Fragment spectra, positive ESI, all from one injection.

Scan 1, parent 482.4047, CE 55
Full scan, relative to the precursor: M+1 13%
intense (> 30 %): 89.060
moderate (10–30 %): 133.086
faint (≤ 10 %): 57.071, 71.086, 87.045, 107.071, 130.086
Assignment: Likely formula C25H52O7 ([M+NH4]+, ion C25H56NO7+). Class: Organooxygen compounds. (p = 0.96). RT = 770 s.
Peak formulas, by exact mass: 57.071 C4H9+; 71.086 C5H11+; 87.045 C4H7O2+
Chance of each structure for C25H52O7 [M+NH4]+: CCCCCCCCCCCCCOCCOCCOCCOCCOCCOCCO, p=51%; CC(C)CCCCCCCCCCOCCOCCOCCOCCOCCOCCO, p=4%; something else, p=45%

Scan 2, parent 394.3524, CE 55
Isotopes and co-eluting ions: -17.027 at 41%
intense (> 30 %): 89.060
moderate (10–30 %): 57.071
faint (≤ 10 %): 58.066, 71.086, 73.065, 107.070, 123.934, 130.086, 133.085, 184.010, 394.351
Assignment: Likely formula C21H44O5 ([M+NH4]+, ion C21H48NO5+). Class: Organooxygen compounds. (p = 0.92). RT = 771 s.
Peak formulas, by exact mass: 57.071 C4H9+; 107.070 C4H11O3+; 394.351 C21H48NO5+ (precursor)
Chance of each structure for C21H44O5 [M+NH4]+: 2-[2-[2-(2-tridecoxyethoxy)ethoxy]ethoxy]ethanol, CCCCCCCCCCCCCOCCOCCOCCOCCO, p=48%; something else, p=52%

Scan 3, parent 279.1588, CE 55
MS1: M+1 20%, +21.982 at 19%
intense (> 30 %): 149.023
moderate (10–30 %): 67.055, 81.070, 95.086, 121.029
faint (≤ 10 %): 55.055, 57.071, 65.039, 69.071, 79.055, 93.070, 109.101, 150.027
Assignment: Neutral formula C16H22O4 ([M+H]+); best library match Dibutyl phthalate, SMILES CCCCOC(=O)c1ccccc1C(=O)OCCCC. Stereochemistry is not determined. RT = 782 s.
Peak formulas, by exact mass: 55.055 C4H7+; 57.071 C4H9+; 67.055 C5H7+; 69.071 C5H9+; 79.055 C6H7+; 81.070 C6H9+; 95.086 C7H11+; 109.101 C8H13+; 121.029 C7H5O2+; 149.023 C8H5O3+

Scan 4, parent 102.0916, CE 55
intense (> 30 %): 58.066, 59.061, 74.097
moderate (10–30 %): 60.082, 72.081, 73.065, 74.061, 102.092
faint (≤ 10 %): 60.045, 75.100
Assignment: Ion formula C5H12NO+; adduct and structure open. (p = 1.00). RT = 794 s.
Peak formulas, by exact mass: 58.066 C3H8N+ (C2H4O lost); 60.082 C3H10N+ (C2H2O lost); 72.081 C4H10N+ (CH2O lost); 73.065 C4H9O+ (CH3N lost); 74.061 C3H8NO+ (C2H4 lost); 74.097 C4H12N+ (CO lost); 102.092 C5H12NO+ (precursor)

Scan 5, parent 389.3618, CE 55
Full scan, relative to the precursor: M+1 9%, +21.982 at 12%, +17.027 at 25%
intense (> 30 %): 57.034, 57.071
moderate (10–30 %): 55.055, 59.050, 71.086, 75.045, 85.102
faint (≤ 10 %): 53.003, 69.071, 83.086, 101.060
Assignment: Likely formula C23H48O4 ([M+H]+, ion C23H49O4+). Class: Glycerolipids. (p = 0.98). RT = 912 s.
Peak formulas, by exact mass: 53.003 C3HO+; 55.055 C4H7+; 57.034 C3H5O+; 57.071 C4H9+; 59.050 C3H7O+; 71.086 C5H11+; 75.045 C3H7O2+; 85.102 C6H13+; 101.060 C5H9O2+
Chance of each structure for C23H48O4 [M+H]+: CCCCCCCCCCCCCCCCCCOCC(O)COCCO (in silico), p=8%; 3-(2-octadecoxyethoxy)propane-1,2-diol, CCCCCCCCCCCCCCCCCCOCCOCC(O)CO, p=6%; CC(C)CCCCCCCCCCCCCCCOCC(O)COCCO (in silico), p=4%; something else, p=82%

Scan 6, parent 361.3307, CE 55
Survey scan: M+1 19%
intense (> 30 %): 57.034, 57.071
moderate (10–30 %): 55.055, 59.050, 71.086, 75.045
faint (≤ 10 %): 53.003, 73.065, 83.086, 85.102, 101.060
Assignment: Likely formula C21H44O4 ([M+H]+, ion C21H45O4+). Class: Glycerolipids. (p = 0.98). RT = 948 s.
Peak formulas, by exact mass: 53.003 C3HO+; 55.055 C4H7+; 57.034 C3H5O+; 57.071 C4H9+; 59.050 C3H7O+; 71.086 C5H11+; 75.045 C3H7O2+; 85.102 C6H13+; 101.060 C5H9O2+
Chance of each structure for C21H44O4 [M+H]+: 1-hexadecoxy-3-(2-hydroxyethoxy)propan-2-ol, CCCCCCCCCCCCCCCCOCC(O)COCCO, p=44%; 3-(2-hexadecoxyethoxy)propane-1,2-diol, CCCCCCCCCCCCCCCCOCCOCC(O)CO, p=6%; CCCCCCCCCCCCCCCCOCC(CO)OCCO (in silico), p=3%; something else, p=47%

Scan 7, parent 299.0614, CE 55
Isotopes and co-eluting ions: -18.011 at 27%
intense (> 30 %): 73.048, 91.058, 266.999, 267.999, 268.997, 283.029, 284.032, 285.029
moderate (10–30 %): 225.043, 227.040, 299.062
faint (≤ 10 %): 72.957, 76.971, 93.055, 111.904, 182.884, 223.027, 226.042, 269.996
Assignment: No confident match or formula. RT = 1109 s

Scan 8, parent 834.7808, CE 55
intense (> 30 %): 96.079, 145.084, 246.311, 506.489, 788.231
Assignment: Not annotated. RT = 1210 s

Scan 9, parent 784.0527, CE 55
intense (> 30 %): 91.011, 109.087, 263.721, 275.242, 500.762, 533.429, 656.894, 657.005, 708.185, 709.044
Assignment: No confident match or formula. RT = 1275 s

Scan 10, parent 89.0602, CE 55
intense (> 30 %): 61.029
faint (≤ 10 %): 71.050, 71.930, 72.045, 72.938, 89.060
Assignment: Ion formula C4H9O2+; adduct and structure open. (p = 0.92). RT = 1291 s.
Peak formulas, by exact mass: 61.029 C2H5O2+ (C2H4 lost); 89.060 C4H9O2+ (precursor)
Chance of each structure for C4H8O2 [M+H]+: Ethyl acetate, CCOC(C)=O, p=19%; Isopropyl formate, CC(C)OC=O, p=6%; something else, p=75%

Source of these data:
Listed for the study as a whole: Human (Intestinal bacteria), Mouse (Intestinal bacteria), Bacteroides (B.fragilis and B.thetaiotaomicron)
Acquired on: Thermo Q-Exactive HF
Material: culture medium supernatant
Time: 24 h
Method: Fmoc-derivatization-LC-HRMS
Treatment: 13C-labelled inulin tracer
Project: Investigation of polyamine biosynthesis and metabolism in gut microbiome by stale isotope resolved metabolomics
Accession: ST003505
